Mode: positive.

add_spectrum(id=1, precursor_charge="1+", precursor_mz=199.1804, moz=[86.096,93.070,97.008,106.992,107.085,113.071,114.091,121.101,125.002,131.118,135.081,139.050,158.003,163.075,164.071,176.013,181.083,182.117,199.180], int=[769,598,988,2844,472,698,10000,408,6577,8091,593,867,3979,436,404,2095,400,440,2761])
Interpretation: C11H23N2O+; most likely C11H22N2O as [M+H]+. No structure assigned. Estimated probability 0.91. Eluted at 2.4 min.
Structure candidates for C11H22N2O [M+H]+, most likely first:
  CC(=O)NCCCCNC1CCCC1: 0.16
  not listed: 0.84
Peak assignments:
  m/z 199.180 C11H23N2O+ precursor
  m/z 131.118 C6H15N2O+
  m/z 121.101 C9H13+
  m/z 114.091 C6H12NO+
  m/z 113.071 C5H9N2O+
  m/z 107.085 C8H11+
  m/z 93.070 C7H9+
  m/z 86.096 C5H12N+

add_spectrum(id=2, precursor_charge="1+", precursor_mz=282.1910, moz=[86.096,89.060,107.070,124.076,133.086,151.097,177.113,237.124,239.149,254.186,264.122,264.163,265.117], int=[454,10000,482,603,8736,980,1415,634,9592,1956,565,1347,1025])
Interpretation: Composition C12H28NO6+; not identified further. Estimated probability 0.99. Eluted at 2.4 min.
Peak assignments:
  m/z 239.149 C10H23O6+
  m/z 177.113 C8H17O4+
  m/z 151.097 C6H15O4+
  m/z 133.086 C6H13O3+
  m/z 124.076 C7H10NO+
  m/z 107.070 C4H11O3+
  m/z 89.060 C4H9O2+
  m/z 86.096 C5H12N+

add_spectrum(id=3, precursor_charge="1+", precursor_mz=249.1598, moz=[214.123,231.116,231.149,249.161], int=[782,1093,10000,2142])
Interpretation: C14H21N2O2+; most likely C14H20N2O2 as [M+H]+. No structure assigned. Estimated probability 0.73. Eluted at 2.4 min.
Peak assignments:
  m/z 249.161 C14H21N2O2+ precursor
  m/z 231.149 C14H19N2O+
  m/z 214.123 C14H16NO+

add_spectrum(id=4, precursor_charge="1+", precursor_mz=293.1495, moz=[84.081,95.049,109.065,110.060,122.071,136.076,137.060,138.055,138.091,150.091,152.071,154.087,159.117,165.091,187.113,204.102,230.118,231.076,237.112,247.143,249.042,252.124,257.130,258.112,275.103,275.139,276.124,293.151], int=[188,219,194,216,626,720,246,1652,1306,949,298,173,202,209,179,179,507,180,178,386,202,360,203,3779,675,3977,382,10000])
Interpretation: Composition C15H21N2O4+; not identified further. Estimated probability 0.98. Eluted at 2.5 min.
Structure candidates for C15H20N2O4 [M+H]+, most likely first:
  Epiderstatin, CC1CC(C)C(O)=NC1=CC(=O)CC1CC(=O)N=C(O)C1: 0.10
  not listed: 0.90
Peak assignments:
  m/z 293.151 C15H21N2O4+ precursor
  m/z 275.139 C15H19N2O3+
  m/z 258.112 C15H16NO3+
  m/z 247.143 C14H19N2O2+
  m/z 237.112 C13H17O4+
  m/z 231.076 C12H11N2O3+
  m/z 230.118 C14H16NO2+
  m/z 204.102 C12H14NO2+
  m/z 165.091 C10H13O2+
  m/z 159.117 C12H15+
  m/z 154.087 C8H12NO2+
  m/z 152.071 C8H10NO2+
  m/z 150.091 C9H12NO+
  m/z 138.091 C8H12NO+
  m/z 138.055 C7H8NO2+
  m/z 137.060 C8H9O2+
  m/z 136.076 C8H10NO+
  m/z 110.060 C6H8NO+
  m/z 109.065 C7H9O+
  m/z 95.049 C6H7O+
  m/z 84.081 C5H10N+

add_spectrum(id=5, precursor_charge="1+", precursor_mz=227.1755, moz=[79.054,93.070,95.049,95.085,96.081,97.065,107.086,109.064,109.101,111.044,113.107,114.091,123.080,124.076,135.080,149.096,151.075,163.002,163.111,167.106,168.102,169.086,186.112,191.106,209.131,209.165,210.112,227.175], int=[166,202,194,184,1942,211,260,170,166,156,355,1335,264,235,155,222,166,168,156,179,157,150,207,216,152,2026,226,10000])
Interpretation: Composition C12H23N2O2+; not identified further. Estimated probability 1.00. Eluted at 2.5 min.
Peak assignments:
  m/z 227.175 C12H23N2O2+ precursor
  m/z 209.165 C12H21N2O+
  m/z 168.102 C9H14NO2+
  m/z 167.106 C10H15O2+
  m/z 163.111 C11H15O+
  m/z 149.096 C10H13O+
  m/z 135.080 C9H11O+
  m/z 124.076 C7H10NO+
  m/z 123.080 C8H11O+
  m/z 114.091 C6H12NO+
  m/z 113.107 C6H13N2+
  m/z 111.044 C6H7O2+
  m/z 109.101 C8H13+
  m/z 109.064 C7H9O+
  m/z 107.086 C8H11+
  m/z 97.065 C6H9O+
  m/z 96.081 C6H10N+
  m/z 95.085 C7H11+
  m/z 95.049 C6H7O+
  m/z 93.070 C7H9+
  m/z 79.054 C6H7+

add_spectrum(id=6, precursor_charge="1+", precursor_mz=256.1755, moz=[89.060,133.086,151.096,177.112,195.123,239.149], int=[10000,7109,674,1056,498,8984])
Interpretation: Best structure, with high confidence: pentaethylene glycol, OCCOCCOCCOCCOCCO (C10H22O6, [M+NH4]+). Likely class: Organooxygen compounds. Estimated probability 0.91. Eluted at 2.5 min.
Structure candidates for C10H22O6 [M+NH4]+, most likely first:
  pentaethylene glycol, OCCOCCOCCOCCOCCO: 0.91
  not listed: 0.09
Peak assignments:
  m/z 239.149 C10H23O6+
  m/z 195.123 C8H19O5+ (*OCCOCCOCCOCCO)
  m/z 177.112 C8H17O4+ (*CCOCCOCCOCCO)
  m/z 151.096 C6H15O4+ (*OCCOCCOCCO)
  m/z 133.086 C6H13O3+ (*CCOCCOCCO)
  m/z 89.060 C4H9O2+ (*CCOCCO)

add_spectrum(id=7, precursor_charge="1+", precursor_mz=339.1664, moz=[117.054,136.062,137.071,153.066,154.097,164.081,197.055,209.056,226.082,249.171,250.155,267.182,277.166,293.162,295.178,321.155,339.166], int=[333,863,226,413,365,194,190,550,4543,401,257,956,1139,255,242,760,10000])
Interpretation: Composition C15H23N4O5+; not identified further. Likely class: Carboxylic acids and derivatives. Estimated probability 0.99. Eluted at 2.5 min.
Peak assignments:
  m/z 339.166 C15H23N4O5+ precursor
  m/z 321.155 C15H21N4O4+
  m/z 277.166 C14H21N4O2+
  m/z 267.182 C13H23N4O2+
  m/z 250.155 C13H20N3O2+
  m/z 249.171 C13H21N4O+
  m/z 226.082 C9H12N3O4+
  m/z 209.056 C9H9N2O4+
  m/z 197.055 C8H9N2O4+
  m/z 164.081 C8H10N3O+
  m/z 154.097 C7H12N3O+
  m/z 153.066 C7H9N2O2+
  m/z 137.071 C7H9N2O+
  m/z 117.054 C5H9O3+

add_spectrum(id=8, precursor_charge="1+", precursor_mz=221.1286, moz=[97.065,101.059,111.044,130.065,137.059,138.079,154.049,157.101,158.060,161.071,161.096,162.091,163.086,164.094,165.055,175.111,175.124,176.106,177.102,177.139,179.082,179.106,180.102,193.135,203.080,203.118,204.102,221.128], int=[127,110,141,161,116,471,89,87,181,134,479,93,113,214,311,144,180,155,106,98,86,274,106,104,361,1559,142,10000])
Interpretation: Composition C12H17N2O2+; not identified further. Estimated probability 0.99. Eluted at 2.5 min.
Peak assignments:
  m/z 221.128 C12H17N2O2+ precursor
  m/z 204.102 C12H14NO2+
  m/z 203.118 C12H15N2O+
  m/z 180.102 C10H14NO2+
  m/z 179.106 C11H15O2+
  m/z 179.082 C9H11N2O2+
  m/z 177.139 C11H17N2+
  m/z 177.102 C10H13N2O+
  m/z 176.106 C11H14NO+
  m/z 164.094 C9H12N2O+•
  m/z 163.086 C9H11N2O+
  m/z 162.091 C10H12NO+
  m/z 161.096 C11H13O+
  m/z 161.071 C9H9N2O+
  m/z 158.060 C10H8NO+
  m/z 138.079 C7H10N2O+•
  m/z 137.059 C8H9O2+
  m/z 130.065 C9H8N+
  m/z 111.044 C6H7O2+
  m/z 101.059 C5H9O2+
  m/z 97.065 C6H9O+

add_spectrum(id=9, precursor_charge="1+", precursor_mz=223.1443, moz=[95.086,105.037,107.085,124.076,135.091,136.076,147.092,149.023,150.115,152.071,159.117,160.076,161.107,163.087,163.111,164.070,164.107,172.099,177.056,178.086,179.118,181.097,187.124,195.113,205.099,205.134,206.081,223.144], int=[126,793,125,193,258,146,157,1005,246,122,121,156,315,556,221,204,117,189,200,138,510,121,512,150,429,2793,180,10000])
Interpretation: Composition C12H19N2O2+; not identified further. Estimated probability 0.99. Eluted at 2.6 min.
Peak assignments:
  m/z 223.144 C12H19N2O2+ precursor
  m/z 205.134 C12H17N2O+
  m/z 195.113 C10H15N2O2+
  m/z 187.124 C12H15N2+
  m/z 181.097 C9H13N2O2+
  m/z 179.118 C10H15N2O+
  m/z 178.086 C10H12NO2+
  m/z 164.107 C10H14NO+
  m/z 164.070 C9H10NO2+
  m/z 163.111 C11H15O+
  m/z 163.087 C9H11N2O+
  m/z 161.107 C10H13N2+
  m/z 160.076 C10H10NO+
  m/z 152.071 C8H10NO2+
  m/z 147.092 C9H11N2+
  m/z 136.076 C8H10NO+
  m/z 135.091 C8H11N2+
  m/z 124.076 C7H10NO+
  m/z 107.085 C8H11+
  m/z 95.086 C7H11+

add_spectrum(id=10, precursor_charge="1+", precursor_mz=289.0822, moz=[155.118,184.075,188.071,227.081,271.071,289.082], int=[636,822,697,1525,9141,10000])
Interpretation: Formula C14H12N2O5 ([M+H]+), rings plus double bonds: 10. No structure assigned. Eluted at 2.6 min.
Peak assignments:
  m/z 289.082 C14H13N2O5+ precursor
  m/z 271.071 C14H11N2O4+
  m/z 227.081 C13H11N2O2+
  m/z 188.071 C11H10NO2+
  m/z 184.075 C12H10NO+

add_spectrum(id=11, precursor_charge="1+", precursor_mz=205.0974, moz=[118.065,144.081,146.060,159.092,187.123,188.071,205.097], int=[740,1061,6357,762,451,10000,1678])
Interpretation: [M+H]+, C11H12N2O2, NC(Cc1c[nH]c2ccccc12)C(=O)O, Tryptophan [level 2] The spectrum does not separate it from O=C(O)CNCc1c[nH]c2ccccc12. Belongs to Organoheterocyclic compounds > Indoles and derivatives. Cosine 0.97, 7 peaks. Eluted at 2.7 min.
Peak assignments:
  m/z 205.097 C11H13N2O2+ precursor
  m/z 188.071 C11H10NO2+
  m/z 159.092 C10H11N2+
  m/z 146.060 C9H8NO+
  m/z 144.081 C10H10N+
  m/z 118.065 C8H8N+

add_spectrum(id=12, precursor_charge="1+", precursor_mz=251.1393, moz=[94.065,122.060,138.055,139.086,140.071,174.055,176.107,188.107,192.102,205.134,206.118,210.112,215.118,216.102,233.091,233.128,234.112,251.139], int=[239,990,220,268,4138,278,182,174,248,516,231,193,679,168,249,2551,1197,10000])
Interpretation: Composition C13H19N2O3+; not identified further. Estimated probability 1.00. Eluted at 2.8 min.
Peak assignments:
  m/z 251.139 C13H19N2O3+ precursor
  m/z 234.112 C13H16NO3+
  m/z 233.128 C13H17N2O2+
  m/z 216.102 C13H14NO2+
  m/z 215.118 C13H15N2O+
  m/z 210.112 C11H16NO3+
  m/z 206.118 C12H16NO2+
  m/z 192.102 C11H14NO2+
  m/z 188.107 C12H14NO+
  m/z 176.107 C11H14NO+
  m/z 174.055 C10H8NO2+
  m/z 140.071 C7H10NO2+
  m/z 139.086 C7H11N2O+
  m/z 138.055 C7H8NO2+
  m/z 122.060 C7H8NO+
  m/z 94.065 C6H8N+

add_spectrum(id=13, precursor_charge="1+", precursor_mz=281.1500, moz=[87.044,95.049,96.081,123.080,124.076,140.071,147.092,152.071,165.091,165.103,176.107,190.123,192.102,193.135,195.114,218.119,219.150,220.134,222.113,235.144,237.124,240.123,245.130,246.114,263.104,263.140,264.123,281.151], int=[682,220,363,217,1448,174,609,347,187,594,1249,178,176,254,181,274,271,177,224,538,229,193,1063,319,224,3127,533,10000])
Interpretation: Composition C14H21N2O4+; not identified further. Estimated probability 0.96. Eluted at 2.8 min.
Peak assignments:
  m/z 281.151 C14H21N2O4+ precursor
  m/z 264.123 C14H18NO4+
  m/z 263.140 C14H19N2O3+
  m/z 240.123 C12H18NO4+
  m/z 237.124 C12H17N2O3+
  m/z 235.144 C13H19N2O2+
  m/z 222.113 C12H16NO3+
  m/z 192.102 C11H14NO2+
  m/z 190.123 C12H16NO+
  m/z 176.107 C11H14NO+
  m/z 165.103 C9H13N2O+
  m/z 165.091 C10H13O2+
  m/z 152.071 C8H10NO2+
  m/z 147.092 C9H11N2+
  m/z 140.071 C7H10NO2+
  m/z 124.076 C7H10NO+
  m/z 123.080 C8H11O+
  m/z 96.081 C6H10N+
  m/z 95.049 C6H7O+
  m/z 87.044 C4H7O2+

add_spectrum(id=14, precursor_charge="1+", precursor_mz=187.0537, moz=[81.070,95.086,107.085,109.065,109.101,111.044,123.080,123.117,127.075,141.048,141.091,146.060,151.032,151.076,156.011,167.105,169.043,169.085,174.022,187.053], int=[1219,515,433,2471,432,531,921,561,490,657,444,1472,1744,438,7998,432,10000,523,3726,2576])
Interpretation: C7H11N2O2S+; most likely C7H10N2O2S as [M+H]+. No structure assigned. Estimated probability 0.92. Eluted at 2.8 min.
Peak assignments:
  m/z 187.053 C7H11N2O2S+ precursor
  m/z 169.043 C7H9N2OS+
  m/z 156.011 C6H6NO2S+
  m/z 151.032 C7H7N2S+
  m/z 141.048 C6H9N2S+
  m/z 127.075 C7H11O2+
  m/z 111.044 C6H7O2+
  m/z 109.065 C7H9O+
  m/z 95.086 C7H11+
  m/z 81.070 C6H9+

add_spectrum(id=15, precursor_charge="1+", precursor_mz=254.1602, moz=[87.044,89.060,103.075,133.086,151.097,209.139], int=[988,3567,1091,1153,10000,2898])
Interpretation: C10H24NO6+; most likely C10H20O6 as [M+NH4]+. No structure assigned. Estimated probability 0.97. Eluted at 2.8 min.
Peak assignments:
  m/z 209.139 C9H21O5+
  m/z 151.097 C6H15O4+
  m/z 133.086 C6H13O3+
  m/z 103.075 C5H11O2+
  m/z 89.060 C4H9O2+
  m/z 87.044 C4H7O2+

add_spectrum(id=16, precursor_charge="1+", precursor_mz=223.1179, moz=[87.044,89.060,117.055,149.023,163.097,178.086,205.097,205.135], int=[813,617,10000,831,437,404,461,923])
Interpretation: C9H19O6+; most likely C9H18O6 as [M+H]+. No structure assigned. Estimated probability 0.98. Eluted at 2.8 min.
Peak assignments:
  m/z 163.097 C7H15O4+
  m/z 117.055 C5H9O3+
  m/z 89.060 C4H9O2+
  m/z 87.044 C4H7O2+

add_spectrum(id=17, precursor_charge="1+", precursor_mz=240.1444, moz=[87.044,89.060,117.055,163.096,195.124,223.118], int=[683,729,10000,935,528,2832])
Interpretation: C9H22NO6+; most likely C9H18O6 as [M+NH4]+. No structure assigned. Likely class: Carboxylic acids and derivatives. Estimated probability 0.99. Eluted at 2.8 min.
Structure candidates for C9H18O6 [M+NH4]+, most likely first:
  methyl 2-[2-[2-(2-hydroxyethoxy)ethoxy]ethoxy]acetate, COC(=O)COCCOCCOCCO: 0.44
  2-[2-(2-hydroxyethoxy)ethoxy]ethyl 2-methoxyacetate, COCC(=O)OCCOCCOCCO: 0.04
  not listed: 0.52
Peak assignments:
  m/z 223.118 C9H19O6+
  m/z 163.096 C7H15O4+
  m/z 117.055 C5H9O3+
  m/z 89.060 C4H9O2+
  m/z 87.044 C4H7O2+

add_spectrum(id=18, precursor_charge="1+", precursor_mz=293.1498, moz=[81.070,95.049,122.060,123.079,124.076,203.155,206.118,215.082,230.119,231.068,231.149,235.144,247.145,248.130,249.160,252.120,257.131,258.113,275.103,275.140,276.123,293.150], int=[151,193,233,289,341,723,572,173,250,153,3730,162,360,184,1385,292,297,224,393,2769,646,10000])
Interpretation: Composition C15H21N2O4+; not identified further. Estimated probability 0.99. Eluted at 2.9 min.
Structure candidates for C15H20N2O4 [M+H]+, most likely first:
  Epiderstatin, CC1CC(C)C(O)=NC1=CC(=O)CC1CC(=O)N=C(O)C1: 0.06
  Bripiodionen, CC(C)C1OC(=C2C(=O)C(CC(N)=O)N=C2O)C=CC1C: 0.05
  not listed: 0.89
Peak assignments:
  m/z 293.150 C15H21N2O4+ precursor
  m/z 276.123 C15H18NO4+
  m/z 249.160 C14H21N2O2+
  m/z 235.144 C13H19N2O2+
  m/z 231.149 C14H19N2O+
  m/z 215.082 C12H11N2O2+
  m/z 206.118 C12H16NO2+
  m/z 203.155 C13H19N2+
  m/z 124.076 C7H10NO+
  m/z 122.060 C7H8NO+
  m/z 95.049 C6H7O+
  m/z 81.070 C6H9+

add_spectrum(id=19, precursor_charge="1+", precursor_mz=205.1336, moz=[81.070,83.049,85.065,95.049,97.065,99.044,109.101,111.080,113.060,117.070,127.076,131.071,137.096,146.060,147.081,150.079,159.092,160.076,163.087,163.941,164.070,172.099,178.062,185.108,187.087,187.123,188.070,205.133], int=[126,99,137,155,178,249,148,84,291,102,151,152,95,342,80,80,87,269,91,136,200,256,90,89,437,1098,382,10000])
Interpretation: Composition C12H17N2O+; not identified further. Estimated probability 0.93. Eluted at 2.9 min.
Peak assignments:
  m/z 205.133 C12H17N2O+ precursor
  m/z 187.123 C12H15N2+
  m/z 172.099 C11H12N2+•
  m/z 163.087 C9H11N2O+
  m/z 160.076 C10H10NO+
  m/z 159.092 C10H11N2+
  m/z 147.081 C10H11O+
  m/z 146.060 C9H8NO+
  m/z 137.096 C9H13O+
  m/z 117.070 C9H9+
  m/z 111.080 C7H11O+
  m/z 109.101 C8H13+
  m/z 97.065 C6H9O+
  m/z 95.049 C6H7O+
  m/z 85.065 C5H9O+
  m/z 83.049 C5H7O+
  m/z 81.070 C6H9+

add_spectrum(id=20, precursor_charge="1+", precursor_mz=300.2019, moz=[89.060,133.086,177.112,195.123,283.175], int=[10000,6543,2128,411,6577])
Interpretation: Best structure, with high confidence: Hexaethylene glycol, OCCOCCOCCOCCOCCOCCO (C12H26O7, [M+NH4]+). Likely class: Organooxygen compounds. Estimated probability 0.95. Eluted at 3.0 min.
Structure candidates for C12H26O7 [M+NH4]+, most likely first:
  Hexaethylene glycol, OCCOCCOCCOCCOCCOCCO: 0.95
  not listed: 0.05
Peak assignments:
  m/z 283.175 C12H27O7+
  m/z 195.123 C8H19O5+ (*OCCOCCOCCOCCO)
  m/z 133.086 C6H13O3+ (*CCOCCOCCO)
  m/z 89.060 C4H9O2+ (*CCOCCO)

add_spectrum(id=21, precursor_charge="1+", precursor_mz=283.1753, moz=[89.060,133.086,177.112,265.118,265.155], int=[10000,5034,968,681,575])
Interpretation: C12H26O7, [M+H]+: Hexaethylene glycol or an isomer (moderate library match). OCCOCCOCCOCCOCCOCCO. Compound class: Organic oxygen compounds / Organooxygen compounds. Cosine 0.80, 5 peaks. Possibly an in-source product of scan 20. Eluted at 3.0 min.
Peak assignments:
  m/z 177.112 C8H17O4+
  m/z 133.086 C6H13O3+
  m/z 89.060 C4H9O2+

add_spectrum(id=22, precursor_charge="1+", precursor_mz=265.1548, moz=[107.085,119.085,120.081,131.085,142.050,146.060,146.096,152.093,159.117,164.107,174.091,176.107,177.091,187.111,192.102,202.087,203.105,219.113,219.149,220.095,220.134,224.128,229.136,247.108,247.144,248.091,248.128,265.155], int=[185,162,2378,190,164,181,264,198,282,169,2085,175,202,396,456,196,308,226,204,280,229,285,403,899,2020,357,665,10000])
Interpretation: C14H21N2O3+; most likely C14H20N2O3 as [M+H]+. No structure assigned. Likely class: Carboxylic acids and derivatives. Estimated probability 0.91. Eluted at 3.0 min.
Peak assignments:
  m/z 265.155 C14H21N2O3+ precursor
  m/z 248.128 C14H18NO3+
  m/z 247.144 C14H19N2O2+
  m/z 224.128 C12H18NO3+
  m/z 220.134 C13H18NO2+
  m/z 219.149 C13H19N2O+
  m/z 219.113 C12H15N2O2+
  m/z 202.087 C12H12NO2+
  m/z 192.102 C11H14NO2+
  m/z 187.111 C13H15O+
  m/z 177.091 C11H13O2+
  m/z 176.107 C11H14NO+
  m/z 174.091 C11H12NO+
  m/z 164.107 C10H14NO+
  m/z 159.117 C12H15+
  m/z 146.096 C10H12N+
  m/z 146.060 C9H8NO+
  m/z 142.050 C6H8NO3+
  m/z 131.085 C10H11+
  m/z 120.081 C8H10N+
  m/z 119.085 C9H11+
  m/z 107.085 C8H11+

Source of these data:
Source given for the study: environmental samples
Mass spectrometer: Q Exactive
Preparation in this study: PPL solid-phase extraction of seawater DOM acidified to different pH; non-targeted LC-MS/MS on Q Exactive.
Extract: PPL solid-phase extraction at pH 6
Treatment: sample pH 6 before extraction
Material: seawater dissolved organic matter
Setting: coastal pier, seawater
Dataset: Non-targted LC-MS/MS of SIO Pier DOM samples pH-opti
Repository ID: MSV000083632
